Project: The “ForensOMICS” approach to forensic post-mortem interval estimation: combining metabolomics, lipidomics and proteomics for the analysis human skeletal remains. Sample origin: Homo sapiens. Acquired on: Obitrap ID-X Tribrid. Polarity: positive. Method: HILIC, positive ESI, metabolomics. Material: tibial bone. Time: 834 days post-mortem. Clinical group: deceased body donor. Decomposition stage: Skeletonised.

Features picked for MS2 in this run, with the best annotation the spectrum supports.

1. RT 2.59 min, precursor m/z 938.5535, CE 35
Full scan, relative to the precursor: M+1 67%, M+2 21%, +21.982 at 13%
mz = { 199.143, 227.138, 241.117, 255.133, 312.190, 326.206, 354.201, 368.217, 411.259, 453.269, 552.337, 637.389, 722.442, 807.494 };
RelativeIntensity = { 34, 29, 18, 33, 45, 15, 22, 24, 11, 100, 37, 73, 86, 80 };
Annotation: No annotation.

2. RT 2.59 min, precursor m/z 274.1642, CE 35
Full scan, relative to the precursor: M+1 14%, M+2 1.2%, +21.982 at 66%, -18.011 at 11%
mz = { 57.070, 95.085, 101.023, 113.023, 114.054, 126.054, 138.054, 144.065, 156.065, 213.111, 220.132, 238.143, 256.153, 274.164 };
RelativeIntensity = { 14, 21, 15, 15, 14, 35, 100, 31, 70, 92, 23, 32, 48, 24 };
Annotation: The ion is C13H24NO5+.
Peak assignments: m/z 274.164 C13H24NO5+ (precursor); m/z 256.153 C13H22NO4+ (H2O lost); m/z 238.143 C13H20NO3+ (2 H2O lost); m/z 220.132 C13H18NO2+ (3 H2O lost); m/z 213.111 C11H17O4+ (C2H7NO lost); m/z 156.065 C7H10NO3+; m/z 144.065 C6H10NO3+; m/z 138.054 C7H8NO2+; m/z 126.054 C6H8NO2+; m/z 114.054 C5H8NO2+; m/z 113.023 C5H5O3+; m/z 101.023 C4H5O3+; m/z 95.085 C7H11+; m/z 57.070 C4H9+

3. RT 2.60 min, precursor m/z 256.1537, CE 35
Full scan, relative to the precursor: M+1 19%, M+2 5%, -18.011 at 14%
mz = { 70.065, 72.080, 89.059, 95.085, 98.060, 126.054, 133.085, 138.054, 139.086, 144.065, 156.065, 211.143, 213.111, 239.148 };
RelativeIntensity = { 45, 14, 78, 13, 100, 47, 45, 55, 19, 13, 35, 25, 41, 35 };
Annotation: The ion is C13H22NO4+.
Peak assignments: m/z 213.111 C11H17O4+ (C2H5N lost); m/z 156.065 C7H10NO3+; m/z 144.065 C6H10NO3+; m/z 138.054 C7H8NO2+; m/z 133.085 C6H13O3+; m/z 126.054 C6H8NO2+; m/z 98.060 C5H8NO+; m/z 95.085 C7H11+; m/z 89.059 C4H9O2+; m/z 72.080 C4H10N+; m/z 70.065 C4H8N+

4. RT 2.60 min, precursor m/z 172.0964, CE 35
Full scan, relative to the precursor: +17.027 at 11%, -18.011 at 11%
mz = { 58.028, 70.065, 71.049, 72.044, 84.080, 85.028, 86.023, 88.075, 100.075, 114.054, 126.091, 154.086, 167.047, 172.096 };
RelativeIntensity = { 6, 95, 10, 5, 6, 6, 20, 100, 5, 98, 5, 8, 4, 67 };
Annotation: The ion is C8H14NO3+.
Peak assignments: m/z 172.096 C8H14NO3+ (precursor); m/z 154.086 C8H12NO2+ (H2O lost); m/z 126.091 C7H12NO+ (CH2O2 lost); m/z 114.054 C5H8NO2+ (C3H6O lost); m/z 100.075 C5H10NO+ (C3H4O2 lost); m/z 88.075 C4H10NO+ (C4H4O2 lost); m/z 86.023 C3H4NO2+ (C5H10O lost); m/z 85.028 C4H5O2+ (C4H9NO lost); m/z 84.080 C5H10N+ (C3H4O3 lost); m/z 72.044 C3H6NO+; m/z 71.049 C4H7O+; m/z 70.065 C4H8N+; m/z 58.028 C2H4NO+

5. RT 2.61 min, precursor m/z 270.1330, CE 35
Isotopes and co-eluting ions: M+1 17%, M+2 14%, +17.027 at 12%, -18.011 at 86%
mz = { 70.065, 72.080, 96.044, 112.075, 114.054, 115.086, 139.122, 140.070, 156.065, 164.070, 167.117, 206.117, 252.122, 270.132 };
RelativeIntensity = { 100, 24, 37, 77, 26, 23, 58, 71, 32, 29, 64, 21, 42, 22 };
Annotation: Ion formula probably C13H20NO5+.
Peak assignments: m/z 270.132 C13H20NO5+ (precursor); m/z 252.122 C13H18NO4+ (H2O lost); m/z 206.117 C12H16NO2+ (CH2O2 + H2O lost); m/z 164.070 C9H10NO2+; m/z 156.065 C7H10NO3+; m/z 140.070 C7H10NO2+; m/z 114.054 C5H8NO2+; m/z 112.075 C6H10NO+; m/z 96.044 C5H6NO+; m/z 72.080 C4H10N+; m/z 70.065 C4H8N+

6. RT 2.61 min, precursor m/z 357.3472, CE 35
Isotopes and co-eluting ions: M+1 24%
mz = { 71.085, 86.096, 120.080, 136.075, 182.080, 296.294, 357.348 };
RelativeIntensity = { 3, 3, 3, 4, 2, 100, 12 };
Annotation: Likely formula C21H44N2O2 ([M+H]+, ion C21H45N2O2+).
Ranked candidates for C21H44N2O2 [M+H]+: 3-(hexadecanoylamino)-N,N-dimethylpropan-1-amine oxide, CCCCCCCCCCCCCCCC(=O)NCCC[N+](C)(C)[O-]: 25%; N-[3-(2-hydroxyethylamino)propyl]hexadecanamide, CCCCCCCCCCCCCCCC(=O)NCCCNCCO: 6%; not listed: 69%
Peak assignments: m/z 357.348 C21H45N2O2+ (precursor); m/z 296.294 C19H38NO+ (C2H7NO lost)

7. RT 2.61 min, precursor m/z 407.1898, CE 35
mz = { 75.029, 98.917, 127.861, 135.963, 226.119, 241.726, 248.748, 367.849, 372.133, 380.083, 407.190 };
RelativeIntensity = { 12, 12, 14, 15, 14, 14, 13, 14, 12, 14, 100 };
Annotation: No confident match or formula.

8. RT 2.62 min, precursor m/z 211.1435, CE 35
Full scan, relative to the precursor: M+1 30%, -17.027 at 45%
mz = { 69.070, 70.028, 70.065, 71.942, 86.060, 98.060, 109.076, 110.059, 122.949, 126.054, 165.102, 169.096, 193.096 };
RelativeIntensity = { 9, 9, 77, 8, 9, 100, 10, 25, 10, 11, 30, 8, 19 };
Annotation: The ion is C11H19N2O2+. Class: Carboxylic acids and derivatives.
Peak assignments: m/z 169.096 C8H13N2O2+ (C3H6 lost); m/z 165.102 C9H13N2O+ (C2H6O lost); m/z 126.054 C6H8NO2+ (C5H11N lost); m/z 110.059 C6H8NO+; m/z 109.076 C6H9N2+; m/z 98.060 C5H8NO+; m/z 86.060 C4H8NO+; m/z 70.065 C4H8N+; m/z 70.028 C3H4NO+; m/z 69.070 C5H9+

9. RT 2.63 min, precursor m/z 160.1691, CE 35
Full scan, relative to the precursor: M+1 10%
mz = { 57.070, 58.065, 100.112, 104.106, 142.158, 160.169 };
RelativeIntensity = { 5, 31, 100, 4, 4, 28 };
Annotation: Likely formula C9H21NO ([M+H]+, ion C9H22NO+).
Ranked candidates for C9H21NO [M+H]+: 4-[butyl(methyl)amino]butan-2-ol, CCCCN(C)CCC(C)O (in silico): 15%; not listed: 85%
Peak assignments: m/z 160.169 C9H22NO+ (precursor); m/z 142.158 C9H20N+ (H2O lost); m/z 100.112 C6H14N+ (C3H8O lost); m/z 58.065 C3H8N+; m/z 57.070 C4H9+

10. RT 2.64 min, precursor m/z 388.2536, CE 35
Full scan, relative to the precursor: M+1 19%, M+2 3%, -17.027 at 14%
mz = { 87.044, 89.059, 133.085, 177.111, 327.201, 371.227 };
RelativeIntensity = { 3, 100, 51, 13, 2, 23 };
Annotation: [M+NH4]+ of C16H34O9: Octaethylene glycol, OCCOCCOCCOCCOCCOCCOCCOCCO, or an isomer much like it.
Ranked candidates for C16H34O9 [M+NH4]+: Octaethylene glycol, OCCOCCOCCOCCOCCOCCOCCOCCO: 45%; not listed: 55%
Peak assignments: m/z 177.111 C8H17O4+; m/z 133.085 C6H13O3+; m/z 89.059 C4H9O2+

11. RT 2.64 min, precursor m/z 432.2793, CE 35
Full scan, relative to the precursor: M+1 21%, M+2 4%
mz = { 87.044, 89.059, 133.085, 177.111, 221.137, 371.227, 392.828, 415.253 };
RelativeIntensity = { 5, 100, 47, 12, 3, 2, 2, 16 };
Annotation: [M+NH4]+ of C18H38O10: Nonaethylene glycol, OCCOCCOCCOCCOCCOCCOCCOCCOCCO, or an isomer much like it.
Ranked candidates for C18H38O10 [M+NH4]+: Nonaethylene glycol, OCCOCCOCCOCCOCCOCCOCCOCCOCCO: 44%; not listed: 56%
Peak assignments: m/z 415.253 C18H39O10+ (NH3 lost); m/z 177.111 C8H17O4+; m/z 133.085 C6H13O3+; m/z 89.059 C4H9O2+; m/z 87.044 C4H7O2+

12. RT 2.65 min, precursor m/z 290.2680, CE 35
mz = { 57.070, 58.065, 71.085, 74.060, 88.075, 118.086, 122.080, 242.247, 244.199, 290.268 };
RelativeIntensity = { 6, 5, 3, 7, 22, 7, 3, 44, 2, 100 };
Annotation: Ion formula probably C16H36NO3+.
Peak assignments: m/z 290.268 C16H36NO3+ (precursor); m/z 242.247 C15H32NO+ (CH4O2 lost); m/z 122.080 C4H12NO3+; m/z 118.086 C5H12NO2+; m/z 88.075 C4H10NO+; m/z 74.060 C3H8NO+; m/z 71.085 C5H11+; m/z 58.065 C3H8N+; m/z 57.070 C4H9+

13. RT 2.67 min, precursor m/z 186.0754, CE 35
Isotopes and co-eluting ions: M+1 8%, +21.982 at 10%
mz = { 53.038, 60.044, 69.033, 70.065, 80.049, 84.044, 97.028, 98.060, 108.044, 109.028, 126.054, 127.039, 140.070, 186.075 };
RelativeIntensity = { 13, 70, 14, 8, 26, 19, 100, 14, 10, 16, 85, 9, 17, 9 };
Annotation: The ion is C8H12NO4+.
Peak assignments: m/z 186.075 C8H12NO4+ (precursor); m/z 140.070 C7H10NO2+ (CH2O2 lost); m/z 127.039 C6H7O3+ (C2H5NO lost); m/z 126.054 C6H8NO2+ (C2H4O2 lost); m/z 109.028 C6H5O2+ (C2H7NO2 lost); m/z 108.044 C6H6NO+ (C2H6O3 lost); m/z 98.060 C5H8NO+ (C3H4O3 lost); m/z 97.028 C5H5O2+ (C3H7NO2 lost); m/z 84.044 C4H6NO+; m/z 80.049 C5H6N+; m/z 70.065 C4H8N+; m/z 69.033 C4H5O+; m/z 60.044 C2H6NO+; m/z 53.038 C4H5+

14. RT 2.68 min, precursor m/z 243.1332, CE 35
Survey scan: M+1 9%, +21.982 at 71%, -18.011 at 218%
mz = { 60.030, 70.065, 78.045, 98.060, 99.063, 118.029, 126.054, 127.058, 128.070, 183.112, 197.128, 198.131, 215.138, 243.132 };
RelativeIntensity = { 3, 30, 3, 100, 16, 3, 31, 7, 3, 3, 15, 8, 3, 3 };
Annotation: Likely formula C11H18N2O4 ([M+H]+, ion C11H19N2O4+).
Ranked candidates for C11H18N2O4 [M+H]+: CC(C)C(NC(=O)CN1CCCC1=O)C(=O)O: 8%; CC(C)C(NC(=O)C1CCCN1C=O)C(=O)O (in silico): 5%; not listed: 87%
Peak assignments: m/z 243.132 C11H19N2O4+ (precursor); m/z 197.128 C10H17N2O2+ (CH2O2 lost); m/z 126.054 C6H8NO2+; m/z 98.060 C5H8NO+; m/z 70.065 C4H8N+

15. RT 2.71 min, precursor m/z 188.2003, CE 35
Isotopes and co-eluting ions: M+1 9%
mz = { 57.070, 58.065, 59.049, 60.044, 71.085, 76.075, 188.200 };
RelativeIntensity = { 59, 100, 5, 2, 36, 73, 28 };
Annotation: Likely formula C11H25NO ([M+H]+, ion C11H26NO+). Class: Organonitrogen compounds.
Peak assignments: m/z 188.200 C11H26NO+ (precursor); m/z 76.075 C3H10NO+; m/z 71.085 C5H11+; m/z 59.049 C3H7O+; m/z 58.065 C3H8N+; m/z 57.070 C4H9+

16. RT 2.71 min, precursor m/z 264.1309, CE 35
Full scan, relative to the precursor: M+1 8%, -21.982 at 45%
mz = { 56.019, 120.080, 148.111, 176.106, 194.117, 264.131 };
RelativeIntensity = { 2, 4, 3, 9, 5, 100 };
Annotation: The ion is C11H19N3NaO3+. Class: Carboxylic acids and derivatives. Another ion of the same compound would help confirm this.
Peak assignments: m/z 264.131 C11H19N3NaO3+ (precursor); m/z 194.117 C11H16NO2+ (H3N2NaO lost); m/z 176.106 C11H14NO+ (H5N2NaO2 lost); m/z 148.111 C10H14N+; m/z 120.080 C8H10N+

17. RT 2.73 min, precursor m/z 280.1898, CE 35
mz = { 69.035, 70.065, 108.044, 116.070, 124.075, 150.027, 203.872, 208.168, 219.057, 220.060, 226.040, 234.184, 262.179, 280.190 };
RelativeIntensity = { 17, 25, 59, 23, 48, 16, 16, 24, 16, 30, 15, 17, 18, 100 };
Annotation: The ion is C16H26NO3+.
Peak assignments: m/z 280.190 C16H26NO3+ (precursor); m/z 262.179 C16H24NO2+ (H2O lost); m/z 234.184 C15H24NO+ (CH2O2 lost); m/z 208.168 C13H22NO+ (C3H4O2 lost); m/z 124.075 C7H10NO+; m/z 116.070 C5H10NO2+; m/z 108.044 C6H6NO+; m/z 70.065 C4H8N+

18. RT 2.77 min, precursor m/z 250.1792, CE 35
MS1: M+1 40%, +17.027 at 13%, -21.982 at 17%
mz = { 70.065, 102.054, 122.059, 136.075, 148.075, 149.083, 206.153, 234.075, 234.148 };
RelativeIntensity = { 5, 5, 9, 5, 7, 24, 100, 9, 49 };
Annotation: No confident match or formula.

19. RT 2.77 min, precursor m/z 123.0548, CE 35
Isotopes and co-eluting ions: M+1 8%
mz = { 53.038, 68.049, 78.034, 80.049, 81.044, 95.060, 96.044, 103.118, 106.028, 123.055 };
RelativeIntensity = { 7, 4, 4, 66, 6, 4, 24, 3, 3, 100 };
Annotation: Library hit: Nicotinamide; C6H6N2O; [M+H]+; NC(=O)c1cccnc1.
Peak assignments: m/z 123.055 C6H7N2O+ (precursor); m/z 106.028 C6H4NO+ (NH3 lost); m/z 96.044 C5H6NO+ (HCN lost); m/z 80.049 C5H6N+ (HNCO lost); m/z 78.034 C5H4N+ (CH3NO lost); m/z 68.049 C4H6N+ (C2HNO lost); m/z 53.038 C4H5+ (C2H2N2O lost)

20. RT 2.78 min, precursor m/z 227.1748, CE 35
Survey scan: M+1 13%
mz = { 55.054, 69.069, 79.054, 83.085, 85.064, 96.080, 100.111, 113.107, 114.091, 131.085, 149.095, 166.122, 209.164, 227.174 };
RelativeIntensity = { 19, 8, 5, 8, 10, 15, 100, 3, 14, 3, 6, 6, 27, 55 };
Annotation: The ion is C12H23N2O2+.
Peak assignments: m/z 227.174 C12H23N2O2+ (precursor); m/z 209.164 C12H21N2O+ (H2O lost); m/z 166.122 C10H16NO+ (C2H7NO lost); m/z 149.095 C10H13O+ (C2H10N2O lost); m/z 114.091 C6H12NO+; m/z 100.111 C6H14N+; m/z 96.080 C6H10N+; m/z 85.064 C5H9O+; m/z 83.085 C6H11+; m/z 79.054 C6H7+; m/z 69.069 C5H9+; m/z 55.054 C4H7+

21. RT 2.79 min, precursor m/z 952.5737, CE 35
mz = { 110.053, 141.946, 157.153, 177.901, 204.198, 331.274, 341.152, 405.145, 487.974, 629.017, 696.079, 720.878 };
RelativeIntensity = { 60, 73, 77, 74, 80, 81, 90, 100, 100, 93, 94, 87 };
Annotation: Unassigned.

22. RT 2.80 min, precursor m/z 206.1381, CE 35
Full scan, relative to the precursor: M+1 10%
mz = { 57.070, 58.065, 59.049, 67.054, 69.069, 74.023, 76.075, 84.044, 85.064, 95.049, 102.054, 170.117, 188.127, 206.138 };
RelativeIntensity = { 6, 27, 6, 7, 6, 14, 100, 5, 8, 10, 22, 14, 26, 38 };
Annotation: Level 2: Dexpanthenol | C9H19NO4 | [M+H]+ | CC(C)(CO)C(O)C(=O)NCCCO.
Peak assignments: m/z 206.138 C9H20NO4+ (precursor); m/z 188.127 C9H18NO3+ (H2O lost); m/z 170.117 C9H16NO2+ (2 H2O lost); m/z 102.054 C4H8NO2+ from *C(=O)NCCCO; m/z 95.049 C6H7O+; m/z 85.064 C5H9O+; m/z 84.044 C4H6NO+; m/z 76.075 C3H10NO+; m/z 74.023 C2H4NO2+; m/z 69.069 C5H9+; m/z 67.054 C5H7+; m/z 59.049 C3H7O+; m/z 58.065 C3H8N+; m/z 57.070 C4H9+

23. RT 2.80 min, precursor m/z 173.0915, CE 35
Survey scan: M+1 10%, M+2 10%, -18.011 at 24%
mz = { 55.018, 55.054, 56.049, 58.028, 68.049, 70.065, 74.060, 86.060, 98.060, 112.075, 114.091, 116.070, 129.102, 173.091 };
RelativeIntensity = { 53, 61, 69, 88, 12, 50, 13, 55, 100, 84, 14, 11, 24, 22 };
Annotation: The ion is C7H13N2O3+.
Peak assignments: m/z 173.091 C7H13N2O3+ (precursor); m/z 129.102 C6H13N2O+ (CO2 lost); m/z 116.070 C5H10NO2+ (C2H3NO lost); m/z 114.091 C6H12NO+ (CHNO2 lost); m/z 112.075 C6H10NO+ (CH3NO2 lost); m/z 98.060 C5H8NO+ (C2H5NO2 lost); m/z 86.060 C4H8NO+ (C3H5NO2 lost); m/z 74.060 C3H8NO+ (C4H5NO2 lost); m/z 70.065 C4H8N+; m/z 68.049 C4H6N+; m/z 58.028 C2H4NO+; m/z 56.049 C3H6N+; m/z 55.054 C4H7+; m/z 55.018 C3H3O+

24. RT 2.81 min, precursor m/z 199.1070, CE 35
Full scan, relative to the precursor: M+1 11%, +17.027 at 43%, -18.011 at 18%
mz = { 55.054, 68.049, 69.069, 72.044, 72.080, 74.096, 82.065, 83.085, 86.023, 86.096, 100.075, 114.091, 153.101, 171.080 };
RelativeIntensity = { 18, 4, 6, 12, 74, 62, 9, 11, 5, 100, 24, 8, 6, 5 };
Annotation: Likely formula C9H14N2O3 ([M+H]+, ion C9H15N2O3+).
Peak assignments: m/z 153.101 C8H13N2O+ (CH2O2 lost); m/z 114.091 C6H12NO+ (C3H3NO2 lost); m/z 100.075 C5H10NO+ (C4H5NO2 lost); m/z 86.096 C5H12N+; m/z 86.023 C3H4NO2+; m/z 83.085 C6H11+; m/z 82.065 C5H8N+; m/z 74.096 C4H12N+; m/z 72.080 C4H10N+; m/z 72.044 C3H6NO+; m/z 69.069 C5H9+; m/z 68.049 C4H6N+; m/z 55.054 C4H7+

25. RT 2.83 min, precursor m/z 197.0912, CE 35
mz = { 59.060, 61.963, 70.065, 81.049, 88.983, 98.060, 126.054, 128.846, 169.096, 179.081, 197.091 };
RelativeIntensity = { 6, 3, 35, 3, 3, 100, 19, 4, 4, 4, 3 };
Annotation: The ion is C9H13N2O3+.
Peak assignments: m/z 197.091 C9H13N2O3+ (precursor); m/z 126.054 C6H8NO2+ (C3H5NO lost); m/z 98.060 C5H8NO+ (C4H5NO2 lost); m/z 70.065 C4H8N+; m/z 59.060 C2H7N2+

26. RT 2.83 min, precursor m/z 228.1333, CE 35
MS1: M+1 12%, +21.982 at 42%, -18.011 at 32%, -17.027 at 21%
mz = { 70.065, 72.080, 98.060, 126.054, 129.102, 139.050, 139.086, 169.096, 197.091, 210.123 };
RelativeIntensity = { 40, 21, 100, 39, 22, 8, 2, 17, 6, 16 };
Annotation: Likely formula C10H17N3O3 ([M+H]+, ion C10H18N3O3+).
Ranked candidates for C10H17N3O3 [M+H]+: CNC(=O)C(C)NC(=O)C1CCCN1C=O (in silico): 20%; not listed: 80%
Peak assignments: m/z 210.123 C10H16N3O2+ (H2O lost); m/z 197.091 C9H13N2O3+ (CH5N lost); m/z 169.096 C8H13N2O2+ (C2H5NO lost); m/z 139.050 C6H7N2O2+ (C4H11NO lost); m/z 129.102 C6H13N2O+ (C4H5NO2 lost); m/z 126.054 C6H8NO2+; m/z 98.060 C5H8NO+; m/z 72.080 C4H10N+; m/z 70.065 C4H8N+

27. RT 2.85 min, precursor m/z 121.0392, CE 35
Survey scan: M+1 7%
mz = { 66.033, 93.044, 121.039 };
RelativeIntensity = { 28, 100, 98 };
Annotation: The ion is C6H5N2O+.
Ranked candidates for C6H6N2O2 [M+H-H2O]+: Urocanic acid, O=C(O)C=Cc1cnc[nH]1: 30%; not listed: 70%
Peak assignments: m/z 121.039 C6H5N2O+ (precursor); m/z 93.044 C5H5N2+ (CO lost); m/z 66.033 C4H4N+ (C2HNO lost)

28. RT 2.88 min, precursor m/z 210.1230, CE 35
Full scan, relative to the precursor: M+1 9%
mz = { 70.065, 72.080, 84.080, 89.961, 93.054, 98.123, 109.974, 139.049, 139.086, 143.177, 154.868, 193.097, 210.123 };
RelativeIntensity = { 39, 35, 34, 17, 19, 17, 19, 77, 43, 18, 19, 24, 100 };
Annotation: The ion is C10H16N3O2+.
Peak assignments: m/z 210.123 C10H16N3O2+ (precursor); m/z 193.097 C10H13N2O2+ (NH3 lost); m/z 139.086 C7H11N2O+ (C3H5NO lost); m/z 139.049 C6H7N2O2+ (C4H9N lost); m/z 84.080 C5H10N+; m/z 72.080 C4H10N+; m/z 70.065 C4H8N+

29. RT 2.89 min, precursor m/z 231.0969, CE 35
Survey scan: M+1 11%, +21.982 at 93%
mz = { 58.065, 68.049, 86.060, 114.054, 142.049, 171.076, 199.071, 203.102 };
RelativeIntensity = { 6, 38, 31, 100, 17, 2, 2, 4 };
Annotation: Likely formula C9H14N2O5 ([M+H]+, ion C9H15N2O5+). Class: Carboxylic acids and derivatives.
Ranked candidates for C9H14N2O5 [M+H]+: COC(=O)CNC(=O)C1CC(O)CN1C=O (in silico): 15%; CC(NC(=O)C1CC(O)CN1C=O)C(=O)O (in silico): 3%; not listed: 82%
Peak assignments: m/z 142.049 C6H8NO3+ (C3H7NO2 lost); m/z 114.054 C5H8NO2+; m/z 86.060 C4H8NO+; m/z 68.049 C4H6N+; m/z 58.065 C3H8N+

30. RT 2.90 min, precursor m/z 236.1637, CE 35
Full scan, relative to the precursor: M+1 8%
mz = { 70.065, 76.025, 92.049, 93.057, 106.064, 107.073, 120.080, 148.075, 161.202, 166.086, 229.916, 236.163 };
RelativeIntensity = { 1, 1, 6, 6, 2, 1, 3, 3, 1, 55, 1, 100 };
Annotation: Likely formula C14H21NO2 ([M+H]+, ion C14H22NO2+).
Peak assignments: m/z 236.163 C14H22NO2+ (precursor); m/z 166.086 C9H12NO2+ (C5H10 lost); m/z 148.075 C9H10NO+ (C5H12O lost); m/z 120.080 C8H10N+; m/z 93.057 C6H7N+•; m/z 92.049 C6H6N+

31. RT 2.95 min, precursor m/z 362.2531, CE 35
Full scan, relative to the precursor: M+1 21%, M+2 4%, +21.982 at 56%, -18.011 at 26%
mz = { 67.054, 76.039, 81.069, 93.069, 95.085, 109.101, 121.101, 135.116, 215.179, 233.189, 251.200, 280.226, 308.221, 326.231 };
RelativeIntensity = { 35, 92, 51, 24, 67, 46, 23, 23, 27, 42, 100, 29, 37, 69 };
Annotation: Likely formula C18H35NO6 ([M+H]+, ion C18H36NO6+).
Ranked candidates for C18H35NO6 [M+H]+: O=C(O)CNC(=O)CCCCCCCC(O)C(O)CCCCCCO (in silico): 16%; not listed: 84%
Peak assignments: m/z 326.231 C18H32NO4+ (2 H2O lost); m/z 308.221 C18H30NO3+ (3 H2O lost); m/z 280.226 C17H30NO2+ (CH6O4 lost); m/z 251.200 C16H27O2+; m/z 233.189 C16H25O+; m/z 215.179 C16H23+; m/z 135.116 C10H15+; m/z 121.101 C9H13+; m/z 109.101 C8H13+; m/z 95.085 C7H11+; m/z 93.069 C7H9+; m/z 81.069 C6H9+; m/z 76.039 C2H6NO2+; m/z 67.054 C5H7+

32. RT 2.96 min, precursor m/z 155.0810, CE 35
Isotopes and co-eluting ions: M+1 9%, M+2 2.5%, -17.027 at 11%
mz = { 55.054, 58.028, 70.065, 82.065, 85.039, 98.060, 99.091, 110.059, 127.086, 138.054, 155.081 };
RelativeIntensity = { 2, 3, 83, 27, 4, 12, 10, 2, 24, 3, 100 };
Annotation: The ion is C7H11N2O2+.
Peak assignments: m/z 155.081 C7H11N2O2+ (precursor); m/z 127.086 C6H11N2O+ (CO lost); m/z 99.091 C5H11N2+ (C2O2 lost); m/z 98.060 C5H8NO+ (C2H3NO lost); m/z 85.039 C3H5N2O+ (C4H6O lost); m/z 82.065 C5H8N+ (C2H3NO2 lost); m/z 70.065 C4H8N+ (C3H3NO2 lost)

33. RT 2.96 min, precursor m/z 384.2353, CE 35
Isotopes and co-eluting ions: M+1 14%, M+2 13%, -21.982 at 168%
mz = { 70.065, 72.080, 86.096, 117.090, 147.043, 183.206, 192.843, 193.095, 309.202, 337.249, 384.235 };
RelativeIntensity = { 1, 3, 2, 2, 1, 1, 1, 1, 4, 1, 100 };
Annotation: Likely formula C18H35NO6 ([M+Na]+, ion C18H35NNaO6+). Class: Carboxylic acids and derivatives. Another ion of the same compound would help confirm this.
Peak assignments: m/z 384.235 C18H35NNaO6+ (precursor); m/z 309.202 C16H30NaO4+ (C2H5NO2 lost); m/z 147.043 C9H7O2+; m/z 117.090 C6H13O2+; m/z 86.096 C5H12N+; m/z 72.080 C4H10N+; m/z 70.065 C4H8N+
